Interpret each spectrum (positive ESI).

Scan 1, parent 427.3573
69.070 , 15 <C5H9+> | 81.070 , 14 <C6H9+> | 95.086 , 16 <C7H11+> | 107.086 , 12 <C8H11+> | 109.101 , 11 <C8H13+> | 121.101 , 11 | 135.117 , 14 | 147.117 , 14 | 149.132 , 11 <C11H17+> | 163.148 , 12 <C12H19+> | 177.164 , 9 <C13H21+> | 187.148 , 12 <C14H19+> | 189.164 , 24 <C14H21+> | 201.164 , 9 <C15H21+> | 205.159 , 55 <C14H21O+> | 207.174 , 31 <C14H23O+> | 409.349 , 18 | 427.358 , 100 <precursor>
Call: Ion formula C29H47O2+; adduct and structure open. Class: Prenol lipids. Confidence 1.00. It comes off at 7.2 min.

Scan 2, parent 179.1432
55.055 , 19 <C4H7+> | 67.055 , 65 <C5H7+> | 69.070 , 14 <C5H9+> | 79.054 , 50 <C6H7+> | 81.034 , 14 <C5H5O+ (loss of C7H14)> | 81.070 , 79 <C6H9+ (loss of C6H10O)> | 83.049 , 28 <C5H7O+ (loss of C7H12)> | 83.086 , 19 <C6H11+ (loss of C6H8O)> | 91.054 , 40 <C7H7+ (loss of C5H12O)> | 93.070 , 38 <C7H9+ (loss of C5H10O)> | 95.086 , 68 <C7H11+ (loss of C5H8O)> | 97.065 , 34 <C6H9O+ (loss of C6H10)> | 105.070 , 26 <C8H9+ (loss of C4H10O)> | 109.101 , 14 <C8H13+ (loss of C4H6O)> | 119.086 , 36 <C9H11+ (loss of C3H8O)> | 133.101 , 30 | 161.133 , 27 | 179.143 , 100 <precursor>
Call: Ion formula C12H19O+; adduct and structure open. Confidence 1.00. It comes off at 6.5 min.

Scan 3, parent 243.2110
67.055 , 6 <C5H7+> | 81.070 , 5 <C6H9+> | 95.085 , 6 <C7H11+> | 107.085 , 8 <C8H11+> | 109.101 , 5 <C8H13+> | 119.086 , 11 <C9H11+> | 121.101 , 9 | 131.086 , 19 | 133.101 , 8 | 135.117 , 8 | 145.101 , 19 | 147.117 , 9 | 159.117 , 16 | 161.133 , 11 | 173.133 , 20 | 187.148 , 15 <C14H19+ (loss of C4H8)> | 201.164 , 7 <C15H21+ (loss of C3H6)> | 243.211 , 100 <precursor>
Call: Ion formula C18H27+; adduct and structure open. Confidence 1.00. It comes off at 7.3 min.

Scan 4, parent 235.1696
57.070 , 17 <C4H9+> | 81.070 , 4 <C6H9+> | 93.070 , 3 <C7H9+> | 95.086 , 4 <C7H11+> | 105.070 , 3 <C8H9+> | 107.086 , 4 <C8H11+> | 109.101 , 3 <C8H13+> | 119.085 , 3 <C9H11+> | 121.101 , 3 | 133.101 , 4 | 135.117 , 3 | 147.117 , 3 | 161.133 , 2 | 179.107 , 25 <C11H15O2+ (loss of C4H8)> | 189.164 , 6 <C14H21+ (loss of CH2O2)> | 217.158 , 2 <C15H21O+ (loss of H2O)> | 217.195 , 3 | 235.170 , 100 <precursor>
Call: Likely formula C15H22O2 ([M+H]+, ion C15H23O2+). Confidence 0.97. It comes off at 6.4 min.
Ranked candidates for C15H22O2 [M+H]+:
3,5-Ditert-butyl-4-hydroxybenzaldehyde, CC(C)(C)c1cc(C=O)cc(C(C)(C)C)c1O: 0.22
3,5-Di-tert-butylsalicylaldehyde, CC(C)(C)c1cc(C=O)c(O)c(C(C)(C)C)c1: 0.13
3,5-Di-tert-butylbenzoic acid, CC(C)(C)c1cc(C(=O)O)cc(C(C)(C)C)c1: 0.04
something else: 0.61

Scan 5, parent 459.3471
69.070 , 33 <C5H9+> | 81.070 , 58 <C6H9+> | 83.086 , 25 <C6H11+> | 95.086 , 59 <C7H11+> | 107.086 , 45 <C8H11+> | 109.101 , 56 <C8H13+> | 119.086 , 26 <C9H11+> | 121.101 , 33 | 123.117 , 25 <C9H15+> | 133.101 , 40 | 135.117 , 33 | 145.101 , 29 | 147.117 , 27 | 175.112 , 33 <C12H15O+> | 399.326 , 42 | 415.321 , 48 | 441.339 , 44 | 459.350 , 100 <precursor>
Call: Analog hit: Ergosterol peroxide | CC(C)C(C)C=CC(C)C1CCC2C1(C)CCC1C23C=CC2(CC(O)CCC12C)OO3 | [M+H]+ | delta +30.0106 | +CH2O. (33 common, 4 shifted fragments) Likely C29H46O4, observed as [M+H]+. The link is tentative. It comes off at 6.4 min.

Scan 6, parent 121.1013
55.055 , 5 <C4H7+ (loss of C5H6)> | 65.039 , 10 <C5H5+ (loss of C4H8)> | 79.055 , 20 <C6H7+ (loss of C3H6)> | 81.070 , 2 | 91.054 , 19 <C7H7+ (loss of C2H6)> | 93.070 , 100 <C7H9+ (loss of C2H4)> | 95.049 , 6 | 103.054 , 3 | 105.070 , 19 <C8H9+ (loss of CH4)> | 111.044 , 11 | 119.086 , 4 | 121.101 , 48
Call: Ion formula C9H13+; adduct and structure open. Confidence 1.00. It comes off at 6.8 min.

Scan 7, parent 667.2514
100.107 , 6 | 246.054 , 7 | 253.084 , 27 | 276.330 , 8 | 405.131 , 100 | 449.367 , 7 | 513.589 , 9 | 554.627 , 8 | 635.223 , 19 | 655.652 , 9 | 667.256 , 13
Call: No annotation. It comes off at 7.3 min.

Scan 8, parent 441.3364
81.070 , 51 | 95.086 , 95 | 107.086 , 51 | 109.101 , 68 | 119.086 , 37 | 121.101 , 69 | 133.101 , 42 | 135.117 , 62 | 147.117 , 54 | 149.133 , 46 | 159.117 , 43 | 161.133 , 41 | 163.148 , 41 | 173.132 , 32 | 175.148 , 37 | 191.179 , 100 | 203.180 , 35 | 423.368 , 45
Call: Unassigned. It comes off at 7.3 min.

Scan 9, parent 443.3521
69.070 , 100 <C5H9+> | 81.070 , 45 <C6H9+> | 83.086 , 30 <C6H11+> | 95.085 , 43 <C7H11+> | 97.101 , 18 <C7H13+> | 107.086 , 25 <C8H11+> | 109.101 , 30 <C8H13+> | 111.117 , 23 <C8H15+> | 119.086 , 16 <C9H11+> | 121.101 , 29 | 123.117 , 18 <C9H15+> | 133.101 , 19 | 135.117 , 26 | 137.133 , 18 <C10H17+> | 147.117 , 20 | 161.133 , 20 | 165.091 , 20 | 425.348 , 26
Call: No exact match. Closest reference: Ergosterol peroxide, CC(C)C(C)C=CC(C)C1CCC2C1(C)CCC1C23C=CC2(CC(O)CCC12C)OO3 ([M+H]+ 429.3363), shifted by +14.0157 (+CH2). 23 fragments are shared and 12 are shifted. That gives C29H46O3 ([M+H]+). Suggests one more CH2 (methylated form or homolog). The scaffold is a hypothesis. It comes off at 6.8 min.

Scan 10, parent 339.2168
55.018 , 31 <C3H3O+> | 55.055 , 24 <C4H7+> | 67.055 , 25 <C5H7+> | 79.054 , 25 <C6H7+> | 81.070 , 65 <C6H9+> | 93.070 , 24 <C7H9+> | 95.049 , 23 <C6H7O+> | 95.086 , 30 <C7H11+> | 105.070 , 24 <C8H9+> | 107.049 , 24 <C7H7O+> | 109.028 , 100 <C6H5O2+> | 109.065 , 25 <C7H9O+> | 123.044 , 21 <C7H7O2+> | 125.096 , 24 <C8H13O+> | 151.112 , 21 <C10H15O+> | 153.128 , 24 <C10H17O+> | 165.091 , 20 <C10H13O2+> | 193.122 , 60 <C12H17O2+>
Call: Ion formula C19H31O5+; adduct and structure open. Confidence 1.00. It comes off at 6.5 min.

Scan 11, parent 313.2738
55.055 , 7 <C4H7+> | 57.034 , 20 <C3H5O+> | 57.070 , 73 <C4H9+> | 67.055 , 12 <C5H7+> | 69.070 , 10 <C5H9+> | 71.086 , 58 <C5H11+> | 81.070 , 21 <C6H9+> | 83.086 , 18 <C6H11+> | 85.101 , 31 <C6H13+> | 89.060 , 4 | 95.086 , 31 <C7H11+> | 97.101 , 9 <C7H13+> | 107.086 , 5 <C8H11+> | 109.101 , 19 <C8H13+> | 123.117 , 8 <C9H15+> | 239.237 , 4 <C16H31O+ (loss of C3H6O2)> | 257.248 , 11 <C16H33O2+ (loss of C3H4O)> | 313.275 , 100 <precursor>
Call: Ion formula C19H37O3+; adduct and structure open. Confidence 1.00. It comes off at 6.6 min.

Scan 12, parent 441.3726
69.070 , 37 <C5H9+> | 81.070 , 83 <C6H9+> | 93.070 , 35 <C7H9+> | 95.086 , 100 <C7H11+> | 107.086 , 55 <C8H11+> | 109.101 , 83 <C8H13+> | 119.085 , 38 <C9H11+> | 121.101 , 58 | 123.117 , 36 <C9H15+> | 133.101 , 49 | 135.117 , 54 | 137.132 , 54 <C10H17+> | 147.117 , 44 | 159.117 , 33 | 161.133 , 33 | 173.096 , 38 <C12H13O+> | 191.179 , 59 <C14H23+> | 287.199 , 41
Call: Likely formula C30H48O2 ([M+H]+, ion C30H49O2+). Class: Prenol lipids. Confidence 0.82. It comes off at 7.1 min.
Ranked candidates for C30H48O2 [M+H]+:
allobetulone, CC1(C)CCC23CCC4(C)C(CCC5C6(C)CCC(=O)C(C)(C)C6CCC54C)C2C1OC3: 0.08
Canophyllal, CC1C(=O)CCC2C1(C)CCC1C2(C)CCC2(C)C3CC(C)(C)CCC3(C=O)CCC12C: 0.06
something else: 0.86

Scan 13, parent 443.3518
69.070 , 19 <C5H9+> | 81.070 , 25 <C6H9+> | 83.086 , 13 <C6H11+> | 95.086 , 23 <C7H11+> | 107.086 , 16 <C8H11+> | 109.101 , 15 <C8H13+> | 119.085 , 10 <C9H11+> | 121.101 , 10 | 133.101 , 13 | 135.116 , 10 | 147.117 , 10 | 149.133 , 10 <C11H17+> | 157.102 , 9 | 159.117 , 11 | 165.091 , 10 | 285.185 , 12 | 425.347 , 14 | 443.354 , 100 <precursor>
Call: Level 3: related to the [M+H-H2O]+ ion of cholestan-6-oxo-3,5-diol (LMST01010126), CC(C)CCCC(C)C1CCC2C3CC(=O)C4(O)CC(O)CCC4(C)C3CCC12C, with +C2H2O (+42.0106 Da). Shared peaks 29, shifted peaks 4. That gives C29H47O3+. The formula is firmer than the structure. It comes off at 7.3 min.

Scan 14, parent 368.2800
81.070 , 14 <C6H9+> | 93.070 , 12 <C7H9+> | 95.086 , 11 <C7H11+> | 111.081 , 9 <C7H11O+> | 125.096 , 23 <C8H13O+> | 133.101 , 12 | 139.075 , 9 <C8H11O2+> | 151.112 , 9 <C10H15O+> | 177.128 , 17 <C12H17O+> | 189.112 , 9 <C9H17O4+> | 217.195 , 9 <C16H25+> | 227.180 , 9 | 245.190 , 60 | 263.201 , 19 <C17H27O2+> | 273.185 , 46 <C18H25O2+ (loss of C3H13NO2)> | 291.195 , 37 <C18H27O3+ (loss of C3H11NO)> | 305.211 , 100 <C19H29O3+ (loss of C2H9NO)> | 308.259 , 9 <C19H34NO2+ (loss of C2H4O2)>
Call: Ion formula C21H38NO4+; adduct and structure open. Confidence 1.00. It comes off at 6.6 min.

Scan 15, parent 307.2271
67.055 , 22 <C5H7+> | 79.054 , 25 <C6H7+> | 81.070 , 50 <C6H9+> | 93.070 , 33 <C7H9+> | 95.086 , 26 <C7H11+> | 97.065 , 23 <C6H9O+> | 97.101 , 30 <C7H13+> | 105.070 , 27 <C8H9+> | 107.086 , 46 <C8H11+> | 109.065 , 31 <C7H9O+> | 119.086 , 26 <C9H11+> | 125.096 , 48 <C8H13O+> | 133.101 , 25 | 149.096 , 42 <C10H13O+> | 203.127 , 19 | 219.175 , 100 | 275.201 , 53 <C18H27O2+ (loss of CH4O)> | 307.227 , 24 <precursor>
Call: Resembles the [M+H-H2O]+ spectrum of FA 18:3;O2 (m/z 293.2111); the precursor differs by +CH2. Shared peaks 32, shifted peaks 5. Ion formula C19H31O3+. Reads as one more CH2 (methylated form or homolog). Treat the relationship as a lead only. It comes off at 7.2 min.

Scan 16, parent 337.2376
55.055 , 26 <C4H7+> | 67.055 , 25 <C5H7+> | 69.070 , 28 <C5H9+> | 79.054 , 15 <C6H7+> | 81.070 , 33 <C6H9+> | 83.086 , 86 <C6H11+> | 93.070 , 30 <C7H9+> | 95.086 , 56 <C7H11+> | 107.086 , 14 <C8H11+> | 109.101 , 15 <C8H13+> | 111.081 , 48 <C7H11O+> | 139.075 , 22 <C8H11O2+> | 151.112 , 25 <C10H15O+> | 157.086 , 26 | 161.096 , 15 <C11H13O+> | 189.112 , 33 <C9H17O4+> | 305.211 , 53 <C19H29O3+ (loss of CH4O)> | 337.237 , 100 <precursor>
Call: Ion formula C20H33O4+; adduct and structure open. Confidence 1.00. It comes off at 6.5 min.

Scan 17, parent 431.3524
57.070 , 20 <C4H9+> | 69.070 , 21 <C5H9+> | 71.086 , 26 <C5H11+> | 81.070 , 100 <C6H9+> | 85.101 , 21 <C6H13+> | 93.070 , 19 <C7H9+> | 95.086 , 47 <C7H11+> | 107.086 , 21 <C8H11+> | 109.101 , 22 <C8H13+> | 121.101 , 26 | 135.117 , 45 | 149.133 , 26 <C11H17+> | 163.148 , 30 <C12H19+> | 177.164 , 18 <C13H21+> | 275.274 , 49 <C20H35+> | 367.337 , 19 <C27H43+ (loss of CH2O2 + H2O)> | 385.347 , 27 <C27H45O+ (loss of CH2O2)> | 431.352 , 37 <precursor>
Call: Ion formula C28H47O3+; adduct and structure open. Confidence 1.00. It comes off at 6.9 min.

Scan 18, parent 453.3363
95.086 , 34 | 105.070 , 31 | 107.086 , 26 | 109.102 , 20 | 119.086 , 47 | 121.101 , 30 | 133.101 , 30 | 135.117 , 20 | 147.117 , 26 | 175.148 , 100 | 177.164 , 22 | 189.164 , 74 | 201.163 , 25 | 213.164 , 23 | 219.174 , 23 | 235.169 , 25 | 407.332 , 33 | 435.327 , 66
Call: Unknown. It comes off at 7.1 min.

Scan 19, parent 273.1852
79.055 , 13 <C6H7+> | 91.054 , 13 <C7H7+> | 93.070 , 16 <C7H9+> | 105.070 , 14 <C8H9+> | 129.070 , 17 <C10H9+> | 133.065 , 14 <C9H9O+> | 143.086 , 19 <C11H11+> | 157.101 , 15 | 171.117 , 39 | 177.128 , 16 <C12H17O+ (loss of C6H8O)> | 185.133 , 19 <C14H17+ (loss of C4H8O2)> | 189.128 , 15 <C13H17O+ (loss of C5H8O)> | 199.112 , 12 <C14H15O+ (loss of C4H10O)> | 227.180 , 50 <C17H23+ (loss of CH2O2)> | 231.175 , 15 <C16H23O+ (loss of C2H2O)> | 245.190 , 67 <C17H25O+ (loss of CO)> | 255.175 , 28 <C18H23O+ (loss of H2O)> | 273.185 , 100 <precursor>
Call: Ion formula C18H25O2+; adduct and structure open. Confidence 1.00. Possibly an in-source product of scan 14. It comes off at 6.5 min.

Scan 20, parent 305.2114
55.018 , 23 <C3H3O+> | 55.055 , 23 <C4H7+> | 79.054 , 37 <C6H7+> | 81.070 , 76 <C6H9+> | 93.070 , 22 <C7H9+> | 95.086 , 51 <C7H11+> | 107.049 , 100 <C7H7O+> | 121.065 , 27 <C8H9O+> | 125.096 , 52 <C8H13O+> | 133.101 , 31 | 143.086 , 24 <C11H11+> | 147.080 , 37 <C10H11O+> | 161.096 , 47 <C11H13O+> | 171.117 , 26 | 177.128 , 78 <C12H17O+> | 245.190 , 37 | 273.185 , 62 | 305.211 , 89 <precursor>
Call: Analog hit: FA 18:3;O2 | [M+H-H2O]+ | delta +12.0000 | +C. (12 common, 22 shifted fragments) That gives C19H29O3+. The link is tentative. Possibly an in-source product of scan 14. It comes off at 6.6 min.

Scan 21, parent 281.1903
67.055 , 25 <C5H7+> | 69.070 , 14 <C5H9+> | 71.086 , 17 <C5H11+> | 81.070 , 41 <C6H9+> | 95.086 , 35 <C7H11+> | 109.101 , 21 <C8H13+> | 121.102 , 15 | 123.117 , 21 <C9H15+> | 145.101 , 22 | 155.086 , 20 <C12H11+> | 169.101 , 18 <C13H13+> | 183.117 , 23 <C14H15+ (loss of C6H10O)> | 193.101 , 22 <C15H13+ (loss of C5H12O)> | 207.117 , 27 <C16H15+ (loss of C4H10O)> | 207.175 , 23 | 221.133 , 30 <C17H17+ (loss of C3H8O)> | 263.179 , 26 <C20H23+ (loss of H2O)> | 281.190 , 100 <precursor>
Call: Ion formula C20H25O+; adduct and structure open. Confidence 0.97. It comes off at 6.9 min.

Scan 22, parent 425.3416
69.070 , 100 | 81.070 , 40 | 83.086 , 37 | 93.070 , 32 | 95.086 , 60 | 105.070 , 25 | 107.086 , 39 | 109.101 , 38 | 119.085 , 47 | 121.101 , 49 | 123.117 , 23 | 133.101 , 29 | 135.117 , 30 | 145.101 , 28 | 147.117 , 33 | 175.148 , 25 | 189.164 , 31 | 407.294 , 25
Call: Not annotated. It comes off at 7.2 min.

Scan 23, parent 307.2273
57.070 , 29 | 71.086 , 28 <C5H11+> | 81.070 , 31 <C6H9+> | 83.086 , 34 <C6H11+> | 93.070 , 37 <C7H9+> | 95.049 , 39 <C6H7O+> | 95.086 , 41 <C7H11+> | 107.049 , 29 <C7H7O+> | 107.086 , 27 <C8H11+> | 111.081 , 22 <C7H11O+> | 139.076 , 36 | 151.112 , 62 <C10H15O+> | 153.091 , 26 <C9H13O2+> | 163.112 , 45 <C11H15O+> | 167.107 , 23 <C10H15O2+> | 177.128 , 27 <C12H17O+> | 275.201 , 55 <C18H27O2+ (loss of CH4O)> | 307.227 , 100 <precursor>
Call: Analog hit: FA 18:3;O2 | [M+H-H2O]+ | delta +14.0157 | +CH2. (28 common, 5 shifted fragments) That gives C19H31O3+. The scaffold is a hypothesis. It comes off at 6.8 min.

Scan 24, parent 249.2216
55.055 , 17 <C4H7+> | 67.055 , 32 <C5H7+> | 69.070 , 32 <C5H9+> | 81.034 , 36 <C5H5O+> | 81.070 , 44 <C6H9+> | 93.070 , 29 <C7H9+> | 95.049 , 34 <C6H7O+> | 95.086 , 37 <C7H11+> | 105.070 , 18 <C8H9+> | 107.085 , 23 <C8H11+> | 109.101 , 27 <C8H13+> | 121.101 , 26 | 133.101 , 25 | 147.117 , 17 | 151.112 , 41 <C10H15O+ (loss of C7H14)> | 165.128 , 16 <C11H17O+ (loss of C6H12)> | 231.211 , 17 <C17H27+ (loss of H2O)> | 249.221 , 100 <precursor>
Call: Ion formula C17H29O+; adduct and structure open. Confidence 1.00. It comes off at 6.6 min.

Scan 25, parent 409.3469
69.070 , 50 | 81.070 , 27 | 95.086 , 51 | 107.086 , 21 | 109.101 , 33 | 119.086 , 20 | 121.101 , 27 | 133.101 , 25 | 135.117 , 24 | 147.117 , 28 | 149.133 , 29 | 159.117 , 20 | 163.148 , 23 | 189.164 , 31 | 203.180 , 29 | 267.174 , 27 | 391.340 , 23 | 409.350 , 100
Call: Not annotated. It comes off at 7.0 min.

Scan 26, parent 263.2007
67.055 , 34 <C5H7+> | 69.070 , 33 <C5H9+> | 79.054 , 26 <C6H7+> | 81.034 , 25 <C5H5O+> | 81.070 , 48 <C6H9+> | 91.054 , 30 <C7H7+> | 93.070 , 51 <C7H9+> | 95.049 , 28 <C6H7O+> | 95.086 , 28 <C7H11+> | 105.070 , 32 <C8H9+> | 107.086 , 29 <C8H11+> | 119.086 , 25 <C9H11+> | 133.101 , 53 | 135.117 , 23 | 147.117 , 41 | 151.112 , 46 <C10H15O+> | 217.195 , 47 <C16H25+ (loss of CH2O2)> | 263.201 , 100 <precursor>
Call: Ion formula C17H27O2+; adduct and structure open. Confidence 1.00. It comes off at 6.6 min.

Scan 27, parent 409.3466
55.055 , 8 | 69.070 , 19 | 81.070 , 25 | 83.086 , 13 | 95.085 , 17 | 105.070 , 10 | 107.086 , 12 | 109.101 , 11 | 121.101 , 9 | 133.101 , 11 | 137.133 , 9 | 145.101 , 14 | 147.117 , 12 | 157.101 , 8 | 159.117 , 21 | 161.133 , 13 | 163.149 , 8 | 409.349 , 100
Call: Not annotated. It comes off at 7.4 min.

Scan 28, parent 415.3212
81.070 , 12 <C6H9+> | 93.070 , 5 <C7H9+> | 95.086 , 8 <C7H11+> | 107.086 , 6 <C8H11+> | 109.102 , 11 <C8H13+> | 119.086 , 23 <C9H11+> | 121.101 , 8 | 123.117 , 6 <C9H15+> | 127.112 , 7 <C8H15O+> | 133.101 , 7 | 135.117 , 13 | 145.102 , 6 | 147.117 , 7 | 157.102 , 5 | 159.117 , 7 | 175.112 , 7 | 397.310 , 11 <C27H41O2+ (loss of H2O)> | 415.322 , 100 <precursor>
Call: Level 3: related to the [M+H-H2O]+ ion of 24-oxocholesterol (LMST01010133), CC(C)C(=O)CCC(C)C1CCC2C3CC=C4CC(O)CCC4(C)C3CCC12C, with +O2 (+31.9898 Da). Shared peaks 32, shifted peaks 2. Ion formula C27H43O3+. Likely change: two more oxygens. The formula is firmer than the structure. It comes off at 6.8 min.

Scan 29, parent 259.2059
91.054 , 12 <C7H7+> | 93.070 , 10 <C7H9+> | 95.086 , 11 <C7H11+> | 105.070 , 23 <C8H9+> | 119.086 , 14 <C9H11+> | 133.101 , 11 | 143.086 , 14 <C11H11+> | 145.101 , 12 | 147.117 , 22 | 157.101 , 17 | 161.133 , 26 | 171.117 , 17 | 173.132 , 15 | 175.148 , 13 <C13H19+ (loss of C5H8O)> | 185.133 , 14 <C14H17+ (loss of C4H10O)> | 199.148 , 11 <C15H19+ (loss of C3H8O)> | 241.195 , 31 <C18H25+ (loss of H2O)> | 259.206 , 100 <precursor>
Call: Ion formula C18H27O+; adduct and structure open. Class: Fatty Acyls. Confidence 1.00. It comes off at 6.6 min.

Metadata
Source given for the study: environmental samples
MS platform: Q Exactive
Study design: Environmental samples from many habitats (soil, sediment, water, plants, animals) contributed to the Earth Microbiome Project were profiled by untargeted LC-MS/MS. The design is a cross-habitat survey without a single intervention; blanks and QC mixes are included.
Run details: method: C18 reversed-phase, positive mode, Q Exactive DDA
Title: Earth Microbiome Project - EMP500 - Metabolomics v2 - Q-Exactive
